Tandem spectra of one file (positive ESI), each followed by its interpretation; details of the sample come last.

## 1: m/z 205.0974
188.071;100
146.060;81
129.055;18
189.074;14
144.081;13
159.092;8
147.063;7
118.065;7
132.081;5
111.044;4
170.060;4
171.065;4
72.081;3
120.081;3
[M+H]+ of C11H12N2O2. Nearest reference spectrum Tryptophan, NC(Cc1c[nH]c2ccccc12)C(=O)O; the fit is partial, so an isomer is as likely. The isomer O=C(O)CNCc1c[nH]c2ccccc12 fits about as well. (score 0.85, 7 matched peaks). It comes off at 71 s.

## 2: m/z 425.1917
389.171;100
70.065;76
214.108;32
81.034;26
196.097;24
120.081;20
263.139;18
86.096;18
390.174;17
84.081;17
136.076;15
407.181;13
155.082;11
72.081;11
Peaks explained: 389.171 C20H25N2O6+, 214.108 C10H16NO4+, 196.097 C10H14NO3+, 120.081 C8H10N+, 81.034 C5H5O+, 70.065 C4H8N+. Ion C20H29N2O8+, likely [M+H]+ of C20H28N2O8; structure open. It comes off at 74 s.
Ranked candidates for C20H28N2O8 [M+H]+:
O=C(O)C(Cc1ccccc1)NC(=O)C1CCCN1CC(=O)C(O)C(O)C(O)CO (in silico) (10%)
O=C(O)C(Cc1ccccc1)NC(=O)C1CCCN1CC1(O)OC(CO)C(O)C1O (in silico) (9%)
none of these (81%)

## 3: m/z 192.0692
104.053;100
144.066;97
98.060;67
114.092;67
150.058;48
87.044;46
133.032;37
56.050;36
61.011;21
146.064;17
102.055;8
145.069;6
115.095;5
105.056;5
[M+H]+, C7H13NO3S, CSCCC(NC(C)=O)C(=O)O, N-acetyl-dl-methionine [level 2]. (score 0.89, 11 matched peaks). It comes off at 70 s.

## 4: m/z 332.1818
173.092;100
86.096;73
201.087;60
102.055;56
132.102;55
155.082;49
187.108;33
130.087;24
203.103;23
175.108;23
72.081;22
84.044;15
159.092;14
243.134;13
Ion C14H26N3O6+, likely [M+H]+ of C14H25N3O6; structure open. It comes off at 65 s.

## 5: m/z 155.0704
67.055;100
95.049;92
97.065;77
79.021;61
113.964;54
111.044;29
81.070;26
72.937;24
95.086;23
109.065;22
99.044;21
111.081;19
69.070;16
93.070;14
Assigned ions: 97.065 C6H9O+, 95.049 C6H7O+, 67.055 C5H7+. Ion formula C8H11O3+; adduct and structure open. It comes off at 84 s.

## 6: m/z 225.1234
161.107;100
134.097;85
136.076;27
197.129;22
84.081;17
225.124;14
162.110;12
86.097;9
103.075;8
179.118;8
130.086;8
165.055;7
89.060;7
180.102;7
Ion C11H17N2O3+, likely [M+H]+ of C11H16N2O3; structure open. It comes off at 82 s.

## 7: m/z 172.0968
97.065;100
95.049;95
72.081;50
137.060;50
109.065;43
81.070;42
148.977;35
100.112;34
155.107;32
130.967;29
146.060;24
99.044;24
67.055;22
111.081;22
Assigned ions: 137.060 C8H9O2+, 109.065 C7H9O+, 99.044 C5H7O2+, 97.065 C6H9O+, 95.049 C6H7O+, 81.070 C6H9+. Ion formula C8H14NO3+; adduct and structure open. May be an in-source fragment. It comes off at 83 s.

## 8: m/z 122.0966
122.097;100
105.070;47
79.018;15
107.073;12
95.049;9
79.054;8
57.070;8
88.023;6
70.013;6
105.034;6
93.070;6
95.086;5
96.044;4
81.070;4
Ion formula C8H12N+; adduct and structure open. Another ion of the same compound would help confirm this. It comes off at 67 s.

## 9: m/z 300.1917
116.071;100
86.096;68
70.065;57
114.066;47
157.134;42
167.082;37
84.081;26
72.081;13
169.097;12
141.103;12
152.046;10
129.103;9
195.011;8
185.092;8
Ion C14H26N3O4+, likely [M+H]+ of C14H25N3O4; structure open. Likely class: Carboxylic acids and derivatives. It comes off at 91 s.
Ranked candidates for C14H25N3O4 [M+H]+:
Ala-Ile-Pro, CCC(C)C(NC(=O)C(C)N)C(=O)N1CCCC1C(=O)O (50%)
Ala-Leu-Pro, CC(C)CC(NC(=O)C(C)N)C(=O)N1CCCC1C(=O)O (4%)
Leu-Ala-Pro, CC(C)CC(N)C(=O)NC(C)C(=O)N1CCCC1C(=O)O (3%)
none of these (43%)

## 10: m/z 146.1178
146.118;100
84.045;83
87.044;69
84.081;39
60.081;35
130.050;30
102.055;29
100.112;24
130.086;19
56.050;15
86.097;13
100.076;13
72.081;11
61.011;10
Fragment formulas: 102.055 C4H8NO2+, 100.112 C6H14N+, 87.044 C4H7O2+, 84.081 C5H10N+, 84.045 C4H6NO+, 60.081 C3H10N+. Ion formula C7H16NO2+; adduct and structure open. It comes off at 74 s.

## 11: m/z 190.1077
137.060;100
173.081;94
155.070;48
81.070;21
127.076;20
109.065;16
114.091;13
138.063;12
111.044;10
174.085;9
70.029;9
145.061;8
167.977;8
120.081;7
Assigned ions: 173.081 C8H13O4+, 155.070 C8H11O3+, 137.060 C8H9O2+, 127.076 C7H11O2+, 109.065 C7H9O+, 81.070 C6H9+. Ion formula C8H16NO4+; adduct and structure open. It comes off at 85 s.

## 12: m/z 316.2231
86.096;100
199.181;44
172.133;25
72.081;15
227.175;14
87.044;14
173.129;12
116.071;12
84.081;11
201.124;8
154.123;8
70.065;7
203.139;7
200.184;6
Fragments: 199.181 C11H23N2O+, 172.133 C9H18NO2+, 86.096 C5H12N+. Ion C15H30N3O4+, likely [M+H]+ of C15H29N3O4; structure open. It comes off at 82 s.

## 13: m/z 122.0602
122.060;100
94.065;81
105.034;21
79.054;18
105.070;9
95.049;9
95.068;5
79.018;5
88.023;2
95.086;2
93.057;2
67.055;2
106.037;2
Ion formula C7H8NO+; adduct and structure open. It comes off at 80 s.

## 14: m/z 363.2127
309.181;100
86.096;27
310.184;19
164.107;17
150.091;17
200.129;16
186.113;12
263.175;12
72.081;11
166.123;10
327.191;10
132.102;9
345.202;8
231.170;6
Ion C16H31N2O7+, likely [M+H]+ of C16H30N2O7; structure open. It comes off at 69 s.

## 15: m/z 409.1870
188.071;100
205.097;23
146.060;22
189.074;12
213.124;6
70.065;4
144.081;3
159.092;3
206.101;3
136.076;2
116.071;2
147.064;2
Ion formula C22H25N4O4+; adduct and structure open. It comes off at 60 s.
Ranked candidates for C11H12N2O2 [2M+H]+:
Tryptophan, NC(Cc1c[nH]c2ccccc12)C(=O)O (30%)
none of these (70%)

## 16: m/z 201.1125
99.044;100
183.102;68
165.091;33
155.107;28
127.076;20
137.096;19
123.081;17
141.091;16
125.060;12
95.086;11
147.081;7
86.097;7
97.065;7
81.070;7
Ion formula C10H17O4+; adduct and structure open. It comes off at 101 s.

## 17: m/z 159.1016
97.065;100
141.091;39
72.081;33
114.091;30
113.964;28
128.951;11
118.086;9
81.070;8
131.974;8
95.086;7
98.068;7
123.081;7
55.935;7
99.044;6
Fragments: 141.091 C8H13O2+, 123.081 C8H11O+, 99.044 C5H7O2+, 97.065 C6H9O+, 95.086 C7H11+, 81.070 C6H9+. Ion C8H15O3+, likely [M+H]+ of C8H14O3; structure open. It comes off at 69 s.

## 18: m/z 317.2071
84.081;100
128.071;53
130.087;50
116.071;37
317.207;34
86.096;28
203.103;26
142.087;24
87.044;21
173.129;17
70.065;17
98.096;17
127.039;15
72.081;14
Fragments: 130.087 C6H12NO2+, 128.071 C6H10NO2+, 116.071 C5H10NO2+, 84.081 C5H10N+. Ion C15H29N2O5+, likely [M+H]+ of C15H28N2O5; structure open. It comes off at 76 s.

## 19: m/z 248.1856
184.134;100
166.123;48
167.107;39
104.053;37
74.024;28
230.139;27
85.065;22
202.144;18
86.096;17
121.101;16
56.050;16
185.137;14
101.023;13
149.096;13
Ion formula C12H26NO4+; adduct and structure open. It comes off at 87 s.

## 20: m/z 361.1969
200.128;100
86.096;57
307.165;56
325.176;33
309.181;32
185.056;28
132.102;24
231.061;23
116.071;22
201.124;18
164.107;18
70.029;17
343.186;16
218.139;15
Fragment formulas: 325.176 C16H25N2O5+, 307.165 C16H23N2O4+, 200.128 C10H18NO3+, 86.096 C5H12N+. Ion C16H29N2O7+, likely [M+H]+ of C16H28N2O7; structure open. It comes off at 94 s.

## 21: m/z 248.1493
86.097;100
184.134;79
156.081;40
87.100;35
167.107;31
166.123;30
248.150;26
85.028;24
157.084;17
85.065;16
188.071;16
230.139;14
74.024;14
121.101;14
Ion C11H22NO5+, likely [M+H]+ of C11H21NO5; structure open. It comes off at 104 s.

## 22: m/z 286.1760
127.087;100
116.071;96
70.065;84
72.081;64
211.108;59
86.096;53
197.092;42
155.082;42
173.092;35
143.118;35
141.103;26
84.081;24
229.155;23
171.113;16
Ion C13H24N3O4+, likely [M+H]+ of C13H23N3O4; structure open. It comes off at 61 s.
Ranked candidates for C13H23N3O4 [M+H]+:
Gly-Pro-Ile, CCC(C)C(NC(=O)C1CCCN1C(=O)CN)C(=O)O (14%)
Gly-Pro-Leu, CC(C)CC(NC(=O)C1CCCN1C(=O)CN)C(=O)O (10%)
none of these (76%)

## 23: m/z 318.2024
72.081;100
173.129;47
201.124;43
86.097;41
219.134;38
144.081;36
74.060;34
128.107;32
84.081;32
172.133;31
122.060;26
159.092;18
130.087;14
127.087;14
Ion C14H28N3O5+, likely [M+H]+ of C14H27N3O5; structure open. It comes off at 79 s.
Ranked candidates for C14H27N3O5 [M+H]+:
Val-Thr-Val, CC(C)C(N)C(=O)NC(C(=O)NC(C(=O)O)C(C)C)C(C)O (49%)
none of these (51%)

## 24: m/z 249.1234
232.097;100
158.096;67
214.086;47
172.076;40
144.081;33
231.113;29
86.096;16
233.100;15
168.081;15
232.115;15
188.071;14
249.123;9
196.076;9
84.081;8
Ion C13H17N2O3+, likely [M+H]+ of C13H16N2O3; structure open. It comes off at 75 s.
Ranked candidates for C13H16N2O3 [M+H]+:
2-amino-3-[2-(2-hydroxyethyl)-1H-indol-3-yl]propanoic acid, NC(Cc1c(CCO)[nH]c2ccccc12)C(=O)O (19%)
NC(CC12OCCC1Nc1ccccc12)C(=O)O (3%)
NC(CC12CCOC1Nc1ccccc12)C(=O)O (3%)
none of these (75%)

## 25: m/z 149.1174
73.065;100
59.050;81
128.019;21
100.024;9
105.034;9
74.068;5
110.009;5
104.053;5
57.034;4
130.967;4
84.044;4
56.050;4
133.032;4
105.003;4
Fragment formulas: 73.065 C4H9O+, 59.050 C3H7O+. Ion C7H17O3+, likely [M+H]+ of C7H16O3; structure open. Likely class: Organooxygen compounds. It comes off at 106 s.

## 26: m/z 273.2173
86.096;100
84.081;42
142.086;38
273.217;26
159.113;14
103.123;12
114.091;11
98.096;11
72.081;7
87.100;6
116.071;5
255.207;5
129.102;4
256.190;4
Fragments: 142.086 C7H12NO2+, 86.096 C5H12N+, 84.081 C5H10N+. Ion C14H29N2O3+, likely [M+H]+ of C14H28N2O3; structure open. It comes off at 69 s.

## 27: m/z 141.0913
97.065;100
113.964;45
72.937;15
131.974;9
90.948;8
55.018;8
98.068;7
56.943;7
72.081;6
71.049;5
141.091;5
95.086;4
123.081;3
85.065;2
Fragment formulas: 97.065 C6H9O+, 55.018 C3H3O+. Ion formula C8H13O2+; adduct and structure open. It comes off at 69 s.
Ranked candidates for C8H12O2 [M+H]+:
ethenyl hex-2-enoate, C=COC(=O)C=CCCC (23%)
6-ethenoxyhex-1-en-3-one, C=COCCCC(=O)C=C (7%)
CCCC=CC(=O)CC=O (in silico) (5%)
5-oxooct-6-enal, CC=CC(=O)CCCC=O (4%)
ethenyl 4-methylpent-2-enoate, C=COC(=O)C=CC(C)C (4%)
none of these (57%)

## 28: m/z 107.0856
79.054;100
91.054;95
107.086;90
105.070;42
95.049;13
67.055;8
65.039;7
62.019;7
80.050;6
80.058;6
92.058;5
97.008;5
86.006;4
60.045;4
Ion formula C8H11+; adduct and structure open. May be an in-source fragment. It comes off at 59 s.

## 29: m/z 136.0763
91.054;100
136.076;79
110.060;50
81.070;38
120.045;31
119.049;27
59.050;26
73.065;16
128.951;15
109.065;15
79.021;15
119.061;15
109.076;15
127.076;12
Ion formula C8H10NO+; adduct and structure open. It comes off at 78 s.

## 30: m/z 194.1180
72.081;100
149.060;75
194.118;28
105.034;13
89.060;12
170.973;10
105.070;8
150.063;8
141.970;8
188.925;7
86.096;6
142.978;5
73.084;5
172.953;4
Ion C11H16NO2+, likely [M+H]+ of C11H15NO2; structure open. It comes off at 93 s.
Ranked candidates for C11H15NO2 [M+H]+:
2-(Dimethylamino)ethyl benzoate, CN(C)CCOC(=O)c1ccccc1 (40%)
none of these (60%)

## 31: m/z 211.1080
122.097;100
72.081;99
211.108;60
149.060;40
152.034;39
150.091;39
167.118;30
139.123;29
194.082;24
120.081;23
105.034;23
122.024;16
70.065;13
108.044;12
Main product ions: 122.097 C8H12N+, 72.081 C4H10N+. Ion formula C10H15N2O3+; adduct and structure open. It comes off at 92 s.

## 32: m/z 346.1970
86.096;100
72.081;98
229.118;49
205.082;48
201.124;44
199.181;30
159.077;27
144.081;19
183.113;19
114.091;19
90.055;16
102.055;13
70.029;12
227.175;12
Ion C15H28N3O6+, likely [M+H]+ of C15H27N3O6; structure open. It comes off at 82 s.

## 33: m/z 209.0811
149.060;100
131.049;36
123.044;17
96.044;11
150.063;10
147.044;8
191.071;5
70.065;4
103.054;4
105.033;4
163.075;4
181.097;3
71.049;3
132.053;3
Ion formula C11H13O4+; adduct and structure open. It comes off at 98 s.

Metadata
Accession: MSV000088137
